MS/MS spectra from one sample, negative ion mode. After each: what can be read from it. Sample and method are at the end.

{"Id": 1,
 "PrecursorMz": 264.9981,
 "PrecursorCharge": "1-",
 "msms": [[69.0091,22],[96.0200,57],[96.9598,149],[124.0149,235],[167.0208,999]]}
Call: Level 4: C5H7N4O7P | [M-H]-. RT 64 s. CE 35.
Peaks: 167.0208 C5H3N4O3- loss of H3PO4; 124.0149 C4H2N3O2-; 96.0200 C3H2N3O-

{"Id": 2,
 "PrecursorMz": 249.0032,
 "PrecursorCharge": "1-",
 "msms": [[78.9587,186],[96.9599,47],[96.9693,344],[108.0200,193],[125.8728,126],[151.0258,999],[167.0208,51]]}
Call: Level 4: C5H7N4O6P | [M-H]-. RT 66 s. CE 35.
Peaks: 167.0208 C5H3N4O3- loss of H3O3P; 151.0258 C5H3N4O2- loss of H3PO4; 108.0200 C4H2N3O-; 96.9693 H2O4P-; 78.9587 O3P-

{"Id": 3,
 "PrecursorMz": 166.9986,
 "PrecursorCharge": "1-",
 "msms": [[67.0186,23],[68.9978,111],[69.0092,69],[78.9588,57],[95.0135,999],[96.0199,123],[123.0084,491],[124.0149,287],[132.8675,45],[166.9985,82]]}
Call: Ion C7H3O5-, likely [M-H]- of C7H4O5; structure open. RT 66 s. CE 35.
Possible structures for C7H4O5 [M-H]- (probability): O=C(O)C1=CC(=O)C(O)=CC1=O (in silico), p=9%; 2-oxo-3-(5-oxofuran-2-ylidene)propanoic acid, O=C1C=CC(=CC(=O)C(=O)O)O1, p=8%; 6-formyl-4-oxopyran-2-carboxylic acid, O=Cc1cc(=O)cc(C(=O)O)o1, p=6%; 3-(2,5-dioxofuran-3-yl)prop-2-enoic acid, O=C(O)C=CC1=CC(=O)OC1=O, p=6%; something else, p=71%
Peaks: 166.9985 C7H3O5- precursor; 95.0135 C5H3O2- loss of C2O3; 68.9978 C3HO2- loss of C4H2O3

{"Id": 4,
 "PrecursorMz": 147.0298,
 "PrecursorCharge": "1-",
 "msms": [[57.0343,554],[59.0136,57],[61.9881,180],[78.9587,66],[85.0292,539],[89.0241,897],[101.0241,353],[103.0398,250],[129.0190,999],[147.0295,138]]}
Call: Level 3: C5H8O5 | [M-H]- | 2-Hydroxyglutaric acid or isomer | O=C(O)CCC(O)C(=O)O Ambiguous: 3-Hydroxyglutaric acid (O=C(O)CC(O)CC(=O)O) fits too. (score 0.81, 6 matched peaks). RT 94 s. CE 35.
Peaks: 147.0295 C5H7O5- precursor; 129.0190 C5H5O4- loss of H2O; 103.0398 C4H7O3- loss of CO2; 101.0241 C4H5O3- loss of CH2O2; 85.0292 C4H5O2- loss of CH2O3; 57.0343 C3H5O- loss of C2H2O4

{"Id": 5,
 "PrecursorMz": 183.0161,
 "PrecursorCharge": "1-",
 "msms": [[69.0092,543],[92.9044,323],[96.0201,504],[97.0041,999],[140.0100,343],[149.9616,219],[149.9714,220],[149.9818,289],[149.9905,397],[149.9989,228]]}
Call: Ion C5H3N4O4-, likely [M-H]- of C5H4N4O4; structure open. RT 102 s. CE 35.
Possible structures for C5H4N4O4 [M-H]- (probability): 5-Hydroxyisourate, O=C1N=C(O)C2(O)NC(O)=NC2=N1, p=17%; 1,3,6,8-Tetraazaspiro[4.4]nonane-2,4,7,9-tetrone, O=C1NC(=O)C2(N1)NC(=O)NC2=O, p=11%; 7-hydroxy-3,9-dihydropurine-2,6,8-trione, O=c1[nH]c(=O)c2c([nH]1)[nH]c(=O)n2O, p=10%; O=C1NC(=O)C23NC(=O)NC2(N1)O3, p=4%; something else, p=58%
Peaks: 140.0100 C4H2N3O3- loss of HNCO; 97.0041 C3HN2O2- loss of C2H2N2O2; 96.0201 C3H2N3O- loss of C2HNO3; 69.0092 C2HN2O-

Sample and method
Source: Homo sapiens
Acquired on: Thermo Fusion Tribrid Orbitrap
Preparation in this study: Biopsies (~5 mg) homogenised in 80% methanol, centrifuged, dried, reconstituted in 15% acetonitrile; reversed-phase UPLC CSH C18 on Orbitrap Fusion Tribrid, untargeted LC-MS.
Sample metadata: clinical group: ulcerative colitis; treatment: before FMT-AID; material: colon biopsy; factor: Pre-FMT; sample source: Biopsy
Project: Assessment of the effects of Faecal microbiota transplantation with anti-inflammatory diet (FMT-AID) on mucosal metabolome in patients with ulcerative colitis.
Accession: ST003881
